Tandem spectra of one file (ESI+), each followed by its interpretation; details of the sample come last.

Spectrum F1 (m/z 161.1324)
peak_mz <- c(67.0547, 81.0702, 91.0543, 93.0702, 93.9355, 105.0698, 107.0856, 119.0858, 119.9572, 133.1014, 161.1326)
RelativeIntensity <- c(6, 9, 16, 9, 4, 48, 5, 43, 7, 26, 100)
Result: Composition C12H17+; not identified further. Estimated probability 0.99. Elutes at 363 s.
Annotated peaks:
- 67.0547 C5H7+ (loss of C7H10)
- 81.0702 C6H9+ (loss of C6H8)
- 91.0543 C7H7+ (loss of C5H10)
- 93.0702 C7H9+ (loss of C5H8)
- 105.0698 C8H9+ (loss of C4H8)
- 107.0856 C8H11+ (loss of C4H6)
- 119.0858 C9H11+ (loss of C3H6)
- 133.1014 C10H13+ (loss of C2H4)
- 161.1326 C12H17+ precursor

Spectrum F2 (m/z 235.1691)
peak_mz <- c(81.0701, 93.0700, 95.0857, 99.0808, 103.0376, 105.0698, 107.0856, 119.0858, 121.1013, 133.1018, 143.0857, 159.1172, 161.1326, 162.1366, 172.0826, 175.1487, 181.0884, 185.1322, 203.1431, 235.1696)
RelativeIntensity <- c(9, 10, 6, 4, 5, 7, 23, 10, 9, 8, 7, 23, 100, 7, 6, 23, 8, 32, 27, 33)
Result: Composition C15H23O2+; not identified further. Estimated probability 1.00. Elutes at 364 s.
Annotated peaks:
- 81.0701 C6H9+ (loss of C9H14O2)
- 93.0700 C7H9+ (loss of C8H14O2)
- 95.0857 C7H11+ (loss of C8H12O2)
- 99.0808 C6H11O+ (loss of C9H12O)
- 105.0698 C8H9+ (loss of C7H14O2)
- 107.0856 C8H11+ (loss of C7H12O2)
- 119.0858 C9H11+ (loss of C6H12O2)
- 121.1013 C9H13+ (loss of C6H10O2)
- 133.1018 C10H13+ (loss of C5H10O2)
- 159.1172 C12H15+ (loss of C3H8O2)
- 161.1326 C12H17+ (loss of C3H6O2)
- 175.1487 C13H19+ (loss of C2H4O2)
- 185.1322 C14H17+ (loss of CH6O2)
- 203.1431 C14H19O+ (loss of CH4O)
- 235.1696 C15H23O2+ precursor

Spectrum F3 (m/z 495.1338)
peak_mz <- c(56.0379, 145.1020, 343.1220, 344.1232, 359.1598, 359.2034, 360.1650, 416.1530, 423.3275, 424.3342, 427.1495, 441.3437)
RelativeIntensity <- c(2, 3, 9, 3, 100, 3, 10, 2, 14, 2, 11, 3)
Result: No confident match or formula. Elutes at 364 s.

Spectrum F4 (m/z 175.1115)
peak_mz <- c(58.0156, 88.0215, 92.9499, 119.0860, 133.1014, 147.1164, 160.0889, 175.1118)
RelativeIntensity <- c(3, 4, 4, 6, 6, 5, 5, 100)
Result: Composition C12H15O+; not identified further. Estimated probability 0.99. Elutes at 367 s.
Annotated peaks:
- 119.0860 C9H11+ (loss of C3H4O)
- 133.1014 C10H13+ (loss of C2H2O)
- 147.1164 C11H15+ (loss of CO)
- 160.0889 C11H12O+•
- 175.1118 C12H15O+ precursor

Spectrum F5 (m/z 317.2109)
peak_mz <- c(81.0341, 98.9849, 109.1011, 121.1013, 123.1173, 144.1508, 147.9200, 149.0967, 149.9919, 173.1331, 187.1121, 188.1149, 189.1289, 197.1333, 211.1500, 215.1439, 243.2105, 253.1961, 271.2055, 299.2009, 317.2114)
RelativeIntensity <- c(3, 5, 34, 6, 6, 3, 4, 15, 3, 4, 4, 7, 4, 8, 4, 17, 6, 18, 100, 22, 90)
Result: Composition C20H29O3+; not identified further. Estimated probability 1.00. Elutes at 371 s.
Annotated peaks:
- 109.1011 C8H13+
- 121.1013 C9H13+ (loss of C11H16O3)
- 123.1173 C9H15+ (loss of C11H14O3)
- 149.0967 C10H13O+ (loss of C10H16O2)
- 173.1331 C13H17+ (loss of C7H12O3)
- 187.1121 C13H15O+ (loss of C7H14O2)
- 197.1333 C15H17+ (loss of C5H12O3)
- 215.1439 C15H19O+ (loss of C5H10O2)
- 243.2105 C18H27+ (loss of C2H2O3)
- 253.1961 C19H25+ (loss of CH2O2 + H2O)
- 271.2055 C19H27O+ (loss of CH2O2)
- 299.2009 C20H27O2+ (loss of H2O)
- 317.2114 C20H29O3+ precursor

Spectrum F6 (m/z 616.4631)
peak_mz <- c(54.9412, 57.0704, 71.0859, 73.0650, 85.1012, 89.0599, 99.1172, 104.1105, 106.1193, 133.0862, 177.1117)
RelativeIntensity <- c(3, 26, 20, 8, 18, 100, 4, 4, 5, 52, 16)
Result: Likely formula C30H62O11 ([M+NH4]+, ion C30H66NO11+). Estimated probability 0.97. Elutes at 377 s.
Annotated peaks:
- 57.0704 C4H9+
- 71.0859 C5H11+
- 73.0650 C4H9O+
- 85.1012 C6H13+
- 89.0599 C4H9O2+
- 99.1172 C7H15+
- 133.0862 C6H13O3+
- 177.1117 C8H17O4+
Chance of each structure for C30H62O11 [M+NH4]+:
- CCCCCCCCCCOCCOCCOCCOCCOCCOCCOCCOCCOCCOCCO (0.46)
- other (0.54)

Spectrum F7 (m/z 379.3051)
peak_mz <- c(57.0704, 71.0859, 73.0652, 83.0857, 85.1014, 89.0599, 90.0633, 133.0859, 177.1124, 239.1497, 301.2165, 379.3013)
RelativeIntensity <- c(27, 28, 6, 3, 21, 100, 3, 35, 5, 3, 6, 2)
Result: Composition C20H43O6+; not identified further. Estimated probability 1.00. Elutes at 377 s.
Annotated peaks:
- 57.0704 C4H9+
- 71.0859 C5H11+
- 73.0652 C4H9O+
- 85.1014 C6H13+
- 89.0599 C4H9O2+
- 133.0859 C6H13O3+
- 177.1124 C8H17O4+

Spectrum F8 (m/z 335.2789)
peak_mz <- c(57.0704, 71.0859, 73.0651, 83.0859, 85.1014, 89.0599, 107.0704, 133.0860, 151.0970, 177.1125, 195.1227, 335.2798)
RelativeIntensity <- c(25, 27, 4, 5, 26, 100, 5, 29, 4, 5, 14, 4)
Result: Composition C18H39O5+; not identified further. Estimated probability 1.00. Elutes at 379 s.
Annotated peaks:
- 57.0704 C4H9+
- 71.0859 C5H11+
- 73.0651 C4H9O+
- 83.0859 C6H11+
- 85.1014 C6H13+
- 107.0704 C4H11O3+
- 151.0970 C6H15O4+ (loss of C12H24O)
- 195.1227 C8H19O5+ (loss of C10H20)
- 335.2798 C18H39O5+ precursor

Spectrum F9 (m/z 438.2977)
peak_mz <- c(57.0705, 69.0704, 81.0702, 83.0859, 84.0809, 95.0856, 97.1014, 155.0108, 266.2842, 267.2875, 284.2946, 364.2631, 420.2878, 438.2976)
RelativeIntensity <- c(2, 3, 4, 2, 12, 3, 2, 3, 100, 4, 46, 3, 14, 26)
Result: LPE O-16:1, C21H44NO6P, [M+H]+ (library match). Elutes at 380 s.
Annotated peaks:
- 81.0702 C6H9+
- 83.0859 C6H11+
- 84.0809 C5H10N+
- 95.0856 C7H11+
- 97.1014 C7H13+
- 155.0108 C3H8O5P+
- 266.2842 C18H36N+ (loss of C3H9O6P)
- 284.2946 C18H38NO+ (loss of C3H7O5P)
- 364.2631 C18H39NO4P+ (loss of C3H6O2)
- 420.2878 C21H43NO5P+ (loss of H2O)
- 438.2976 C21H45NO6P+ precursor

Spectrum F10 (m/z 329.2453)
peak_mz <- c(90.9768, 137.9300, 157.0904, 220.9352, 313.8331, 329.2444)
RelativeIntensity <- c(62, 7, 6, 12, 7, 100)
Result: Not annotated. Elutes at 381 s.

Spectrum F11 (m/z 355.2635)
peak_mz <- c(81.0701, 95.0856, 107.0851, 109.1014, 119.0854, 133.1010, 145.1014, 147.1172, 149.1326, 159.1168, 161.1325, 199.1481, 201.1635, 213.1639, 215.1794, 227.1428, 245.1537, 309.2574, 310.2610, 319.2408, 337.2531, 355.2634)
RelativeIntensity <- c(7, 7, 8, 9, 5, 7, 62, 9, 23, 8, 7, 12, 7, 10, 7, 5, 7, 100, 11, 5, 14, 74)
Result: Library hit: 12-Ketolithocholic acid; C24H38O4; [M+H-2H2O]+; CC(CCC(=O)O)C1CCC2C3CCC4CC(O)CCC4(C)C3CC(=O)C12C. Elutes at 383 s.
Annotated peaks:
- 95.0856 C7H11+
- 107.0851 C8H11+
- 109.1014 C8H13+
- 119.0854 C9H11+
- 133.1010 C10H13+
- 145.1014 C11H13+
- 147.1172 C11H15+
- 149.1326 C11H17+
- 159.1168 C12H15+ (loss of C12H20O2)
- 161.1325 C12H17+ (loss of C12H18O2)
- 199.1481 C15H19+ (loss of C9H16O2)
- 201.1635 C15H21+ (loss of C9H14O2)
- 213.1639 C16H21+ (loss of C8H14O2)
- 215.1794 C16H23+ (loss of C8H12O2)
- 227.1428 C16H19O+ (loss of C8H16O)
- 245.1537 C16H21O2+ (loss of C8H14)
- 309.2574 C23H33+ (loss of CH2O2)
- 337.2531 C24H33O+ (loss of H2O)
- 355.2634 C24H35O2+ precursor

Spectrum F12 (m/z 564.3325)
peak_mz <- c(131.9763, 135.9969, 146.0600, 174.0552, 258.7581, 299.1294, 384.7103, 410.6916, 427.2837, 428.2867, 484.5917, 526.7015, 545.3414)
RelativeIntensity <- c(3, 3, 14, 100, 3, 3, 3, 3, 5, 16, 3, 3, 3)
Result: Unassigned. Elutes at 383 s.

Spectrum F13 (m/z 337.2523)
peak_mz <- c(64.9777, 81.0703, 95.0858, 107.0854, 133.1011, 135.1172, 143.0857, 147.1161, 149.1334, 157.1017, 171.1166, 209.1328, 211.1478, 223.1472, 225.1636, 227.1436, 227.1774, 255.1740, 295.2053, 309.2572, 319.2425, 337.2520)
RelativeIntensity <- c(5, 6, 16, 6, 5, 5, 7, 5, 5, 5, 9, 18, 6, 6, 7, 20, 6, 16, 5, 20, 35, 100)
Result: Composition C24H33O+; not identified further. Estimated probability 0.96. Elutes at 383 s.
Annotated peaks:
- 81.0703 C6H9+
- 95.0858 C7H11+
- 107.0854 C8H11+
- 133.1011 C10H13+
- 135.1172 C10H15+
- 143.0857 C11H11+ (loss of C13H22O)
- 147.1161 C11H15+ (loss of C13H18O)
- 149.1334 C11H17+ (loss of C13H16O)
- 157.1017 C12H13+ (loss of C12H20O)
- 171.1166 C13H15+ (loss of C11H18O)
- 209.1328 C16H17+ (loss of C8H16O)
- 211.1478 C16H19+ (loss of C8H14O)
- 225.1636 C17H21+ (loss of C7H12O)
- 227.1436 C16H19O+ (loss of C8H14)
- 255.1740 C18H23O+ (loss of C6H10)
- 295.2053 C21H27O+ (loss of C3H6)
- 309.2572 C23H33+ (loss of CO)
- 319.2425 C24H31+ (loss of H2O)
- 337.2520 C24H33O+ precursor

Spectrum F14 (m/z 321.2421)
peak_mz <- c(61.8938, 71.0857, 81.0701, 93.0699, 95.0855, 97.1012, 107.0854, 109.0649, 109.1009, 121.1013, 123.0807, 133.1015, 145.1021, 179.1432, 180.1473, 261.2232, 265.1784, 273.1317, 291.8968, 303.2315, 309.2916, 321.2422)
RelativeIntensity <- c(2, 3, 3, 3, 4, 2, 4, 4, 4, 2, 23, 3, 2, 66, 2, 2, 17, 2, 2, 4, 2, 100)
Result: Composition C20H33O3+; not identified further. Estimated probability 1.00. Elutes at 384 s.
Annotated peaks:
- 71.0857 C5H11+
- 81.0701 C6H9+
- 93.0699 C7H9+
- 95.0855 C7H11+
- 107.0854 C8H11+
- 109.0649 C7H9O+
- 109.1009 C8H13+
- 123.0807 C8H11O+ (loss of C12H22O2)
- 133.1015 C10H13+ (loss of C10H20O3)
- 179.1432 C12H19O+ (loss of C8H14O2)
- 303.2315 C20H31O2+ (loss of H2O)
- 321.2422 C20H33O3+ precursor

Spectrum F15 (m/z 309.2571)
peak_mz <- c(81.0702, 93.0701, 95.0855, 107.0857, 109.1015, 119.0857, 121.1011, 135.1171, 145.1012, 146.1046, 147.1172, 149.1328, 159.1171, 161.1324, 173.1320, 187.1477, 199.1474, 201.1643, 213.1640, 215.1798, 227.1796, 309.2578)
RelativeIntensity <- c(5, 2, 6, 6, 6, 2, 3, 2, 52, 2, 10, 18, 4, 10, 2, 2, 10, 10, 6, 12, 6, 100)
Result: Composition C23H33+; not identified further. May be an in-source fragment. Estimated probability 0.94. Elutes at 384 s.
Annotated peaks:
- 81.0702 C6H9+
- 93.0701 C7H9+
- 95.0855 C7H11+
- 107.0857 C8H11+
- 109.1015 C8H13+
- 121.1011 C9H13+ (loss of C14H20)
- 145.1012 C11H13+ (loss of C12H20)
- 147.1172 C11H15+ (loss of C12H18)
- 149.1328 C11H17+ (loss of C12H16)
- 159.1171 C12H15+ (loss of C11H18)
- 161.1324 C12H17+ (loss of C11H16)
- 199.1474 C15H19+ (loss of C8H14)
- 201.1643 C15H21+ (loss of C8H12)
- 213.1640 C16H21+ (loss of C7H12)
- 215.1798 C16H23+ (loss of C7H10)
- 227.1796 C17H23+ (loss of C6H10)
- 309.2578 C23H33+ precursor

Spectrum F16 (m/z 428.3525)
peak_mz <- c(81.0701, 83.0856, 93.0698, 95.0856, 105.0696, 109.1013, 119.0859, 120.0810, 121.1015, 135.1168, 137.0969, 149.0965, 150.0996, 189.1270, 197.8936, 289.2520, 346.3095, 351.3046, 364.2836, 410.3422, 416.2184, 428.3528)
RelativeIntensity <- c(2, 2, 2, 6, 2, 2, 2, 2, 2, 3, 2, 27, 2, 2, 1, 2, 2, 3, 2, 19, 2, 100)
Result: Composition C28H46NO2+; not identified further. Estimated probability 1.00. Elutes at 387 s.
Annotated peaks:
- 81.0701 C6H9+
- 83.0856 C6H11+
- 93.0698 C7H9+
- 95.0856 C7H11+
- 105.0696 C8H9+
- 109.1013 C8H13+
- 119.0859 C9H11+
- 121.1015 C9H13+
- 135.1168 C10H15+
- 137.0969 C9H13O+
- 149.0965 C10H13O+
- 189.1270 C13H17O+
- 289.2520 C20H33O+ (loss of C8H13NO)
- 346.3095 C23H40NO+ (loss of C5H6O)
- 351.3046 C26H39+ (loss of C2H7NO2)
- 410.3422 C28H44NO+ (loss of H2O)
- 428.3528 C28H46NO2+ precursor

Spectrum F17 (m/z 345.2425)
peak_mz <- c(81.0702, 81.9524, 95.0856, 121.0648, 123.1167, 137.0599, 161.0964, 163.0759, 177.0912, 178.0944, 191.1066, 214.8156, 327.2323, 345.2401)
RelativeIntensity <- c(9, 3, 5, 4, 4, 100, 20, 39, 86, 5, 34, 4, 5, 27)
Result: Composition C22H33O3+; not identified further. Estimated probability 1.00. Elutes at 390 s.
Annotated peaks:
- 81.0702 C6H9+
- 95.0856 C7H11+
- 121.0648 C8H9O+
- 137.0599 C8H9O2+
- 161.0964 C11H13O+ (loss of C11H20O2)
- 163.0759 C10H11O2+ (loss of C12H22O)
- 177.0912 C11H13O2+ (loss of C11H20O)
- 191.1066 C12H15O2+ (loss of C10H18O)
- 327.2323 C22H31O2+ (loss of H2O)
- 345.2401 C22H33O3+ precursor

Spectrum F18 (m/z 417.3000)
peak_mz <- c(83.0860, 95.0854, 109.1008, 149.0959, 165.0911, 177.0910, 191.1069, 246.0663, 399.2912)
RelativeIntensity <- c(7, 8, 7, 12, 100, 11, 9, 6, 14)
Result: Composition C26H41O4+; not identified further. Estimated probability 1.00. Elutes at 391 s.
Annotated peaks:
- 83.0860 C6H11+
- 95.0854 C7H11+
- 109.1008 C8H13+
- 149.0959 C10H13O+
- 165.0911 C10H13O2+
- 177.0910 C11H13O2+
- 191.1069 C12H15O2+
- 399.2912 C26H39O3+ (loss of H2O)

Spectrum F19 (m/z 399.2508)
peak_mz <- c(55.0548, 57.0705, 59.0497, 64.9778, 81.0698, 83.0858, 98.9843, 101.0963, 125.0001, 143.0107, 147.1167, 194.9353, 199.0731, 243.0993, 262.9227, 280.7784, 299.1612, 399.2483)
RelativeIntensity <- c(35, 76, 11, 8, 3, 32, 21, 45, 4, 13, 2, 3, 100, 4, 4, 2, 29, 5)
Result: Composition C18H40O7P+; not identified further. Estimated probability 1.00. Elutes at 392 s.
Annotated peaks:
- 55.0548 C4H7+
- 57.0705 C4H9+
- 59.0497 C3H7O+
- 83.0858 C6H11+
- 98.9843 H4O4P+
- 101.0963 C6H13O+
- 143.0107 C2H8O5P+
- 199.0731 C6H16O5P+
- 299.1612 C12H28O6P+ (loss of C6H12O)
- 399.2483 C18H40O7P+ precursor

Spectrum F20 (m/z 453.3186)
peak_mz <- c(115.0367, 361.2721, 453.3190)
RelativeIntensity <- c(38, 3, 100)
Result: Composition C24H46NaO6+; not identified further. Estimated probability 0.92. Elutes at 392 s.
Annotated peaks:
- 115.0367 C3H8NaO3+
- 361.2721 C21H38NaO3+ (loss of C3H8O3)
- 453.3190 C24H46NaO6+ precursor

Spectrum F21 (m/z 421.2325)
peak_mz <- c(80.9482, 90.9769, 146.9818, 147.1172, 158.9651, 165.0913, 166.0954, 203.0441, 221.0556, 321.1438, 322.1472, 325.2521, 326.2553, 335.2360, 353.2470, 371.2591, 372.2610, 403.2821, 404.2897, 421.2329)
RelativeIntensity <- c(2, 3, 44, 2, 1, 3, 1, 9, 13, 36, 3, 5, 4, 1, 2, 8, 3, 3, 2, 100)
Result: Likely formula C18H39O7P ([M+Na]+, ion C18H39NaO7P+). Class: Organic phosphoric acids and derivatives. Estimated probability 0.96. Elutes at 393 s.
Annotated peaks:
- 146.9818 C2H5NaO4P+
- 165.0913 C10H13O2+
- 203.0441 C6H13NaO4P+
- 221.0556 C6H15NaO5P+
- 321.1438 C12H27NaO6P+ (loss of C6H12O)
- 325.2521 C16H38O4P+ (loss of C2HNaO3)
- 421.2329 C18H39NaO7P+ precursor
Chance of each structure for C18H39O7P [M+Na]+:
- Tri(butoxyethyl)phosphate, CCCCOCCOP(=O)(OCCOCCCC)OCCOCCCC (0.17)
- other (0.83)

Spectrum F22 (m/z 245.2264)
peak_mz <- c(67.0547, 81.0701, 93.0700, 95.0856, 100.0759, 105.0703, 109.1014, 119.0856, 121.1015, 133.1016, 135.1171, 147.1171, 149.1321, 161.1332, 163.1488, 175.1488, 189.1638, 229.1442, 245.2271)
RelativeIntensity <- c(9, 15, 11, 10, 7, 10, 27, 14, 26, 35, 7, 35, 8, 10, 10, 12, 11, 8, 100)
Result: Composition C18H29+; not identified further. Estimated probability 1.00. Elutes at 394 s.
Annotated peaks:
- 67.0547 C5H7+ (loss of C13H22)
- 81.0701 C6H9+ (loss of C12H20)
- 93.0700 C7H9+ (loss of C11H20)
- 95.0856 C7H11+ (loss of C11H18)
- 105.0703 C8H9+ (loss of C10H20)
- 109.1014 C8H13+ (loss of C10H16)
- 119.0856 C9H11+ (loss of C9H18)
- 121.1015 C9H13+ (loss of C9H16)
- 133.1016 C10H13+ (loss of C8H16)
- 135.1171 C10H15+ (loss of C8H14)
- 147.1171 C11H15+ (loss of C7H14)
- 149.1321 C11H17+ (loss of C7H12)
- 161.1332 C12H17+ (loss of C6H12)
- 163.1488 C12H19+ (loss of C6H10)
- 175.1488 C13H19+ (loss of C5H10)
- 189.1638 C14H21+ (loss of C4H8)
- 245.2271 C18H29+ precursor

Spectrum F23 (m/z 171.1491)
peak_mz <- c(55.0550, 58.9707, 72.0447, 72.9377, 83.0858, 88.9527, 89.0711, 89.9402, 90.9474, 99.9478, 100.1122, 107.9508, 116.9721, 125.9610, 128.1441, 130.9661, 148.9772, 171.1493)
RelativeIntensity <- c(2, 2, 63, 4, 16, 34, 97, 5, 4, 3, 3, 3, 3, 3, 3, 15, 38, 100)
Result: Composition C9H19N2O+; not identified further. Estimated probability 0.96. Elutes at 395 s.
Annotated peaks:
- 72.0447 C3H6NO+ (loss of C6H13N)
- 83.0858 C6H11+ (loss of C3H8N2O)
- 89.0711 C3H9N2O+ (loss of C6H10)
- 171.1493 C9H19N2O+ precursor
Chance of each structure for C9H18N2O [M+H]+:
- 3-Cyclohexyl-1,1-dimethylurea, CN(C)C(=O)NC1CCCCC1 (0.37)
- other (0.63)

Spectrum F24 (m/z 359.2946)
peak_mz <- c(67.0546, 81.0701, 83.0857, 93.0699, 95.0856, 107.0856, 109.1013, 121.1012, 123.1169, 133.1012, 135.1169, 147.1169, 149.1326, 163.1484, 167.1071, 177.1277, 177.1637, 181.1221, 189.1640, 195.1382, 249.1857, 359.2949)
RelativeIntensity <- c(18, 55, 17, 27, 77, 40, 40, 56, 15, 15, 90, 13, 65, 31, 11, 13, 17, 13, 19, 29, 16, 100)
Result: Neutral formula C24H40O3 ([M+H-H2O]+); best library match Lithocholic acid, SMILES CC(CCC(=O)O)C1CCC2C3CCC4CC(O)CCC4(C)C3CCC12C. Elutes at 397 s.
Annotated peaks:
- 67.0546 C5H7+
- 81.0701 C6H9+
- 83.0857 C6H11+
- 93.0699 C7H9+
- 95.0856 C7H11+
- 107.0856 C8H11+
- 109.1013 C8H13+
- 121.1012 C9H13+
- 123.1169 C9H15+
- 133.1012 C10H13+
- 135.1169 C10H15+
- 147.1169 C11H15+
- 149.1326 C11H17+
- 163.1484 C12H19+ (loss of C12H20O2)
- 167.1071 C10H15O2+ (loss of C14H24)
- 177.1277 C12H17O+ (loss of C12H22O)
- 177.1637 C13H21+ (loss of C11H18O2)
- 181.1221 C11H17O2+ (loss of C13H22)
- 189.1640 C14H21+ (loss of C10H18O2)
- 195.1382 C12H19O2+ (loss of C12H20)
- 249.1857 C16H25O2+ (loss of C8H14)
- 359.2949 C24H39O2+ precursor

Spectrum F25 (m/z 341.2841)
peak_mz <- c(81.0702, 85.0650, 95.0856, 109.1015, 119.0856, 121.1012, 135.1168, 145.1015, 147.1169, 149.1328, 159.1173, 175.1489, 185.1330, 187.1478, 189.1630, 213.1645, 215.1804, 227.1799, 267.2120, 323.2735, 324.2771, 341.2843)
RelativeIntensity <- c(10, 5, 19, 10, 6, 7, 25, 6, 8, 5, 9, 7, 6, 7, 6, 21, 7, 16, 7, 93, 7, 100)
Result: Composition C24H37O+; not identified further. Estimated probability 1.00. Elutes at 397 s.
Annotated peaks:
- 81.0702 C6H9+
- 85.0650 C5H9O+
- 95.0856 C7H11+
- 109.1015 C8H13+
- 119.0856 C9H11+
- 121.1012 C9H13+
- 135.1168 C10H15+
- 145.1015 C11H13+ (loss of C13H24O)
- 147.1169 C11H15+ (loss of C13H22O)
- 149.1328 C11H17+ (loss of C13H20O)
- 159.1173 C12H15+ (loss of C12H22O)
- 175.1489 C13H19+ (loss of C11H18O)
- 185.1330 C14H17+ (loss of C10H20O)
- 187.1478 C14H19+ (loss of C10H18O)
- 213.1645 C16H21+ (loss of C8H16O)
- 215.1804 C16H23+ (loss of C8H14O)
- 227.1799 C17H23+ (loss of C7H14O)
- 267.2120 C20H27+ (loss of C4H10O)
- 323.2735 C24H35+ (loss of H2O)
- 341.2843 C24H37O+ precursor
Chance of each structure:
- CC(CCC=O)C1CCC2C3CCC4CC(O)CCC4(C)C3=CCC12C as [M+H-H2O]+ (0.04)
- CC(=O)CCCC1CCC2C3CC=C4CC(O)CCC4(C)C3CCC12C as [M+H-H2O]+ (0.03)
- Lithocholic acid, CC(CCC(=O)O)C1CCC2C3CCC4CC(O)CCC4(C)C3CCC12C as [M+H-2H2O]+ (0.03)
- other (0.90)

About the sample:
Source: Rattus norvegicus
MS platform: Q Exactive
Preparation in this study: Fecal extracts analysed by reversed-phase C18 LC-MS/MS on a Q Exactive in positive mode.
Treatment: prebiotic diet
Material: feces
Setting: normal light-dark cycle
Title: ONR Primary - Rat - fecal
Keywords: ONR, Stool, metabolomics, sleep, GNPS
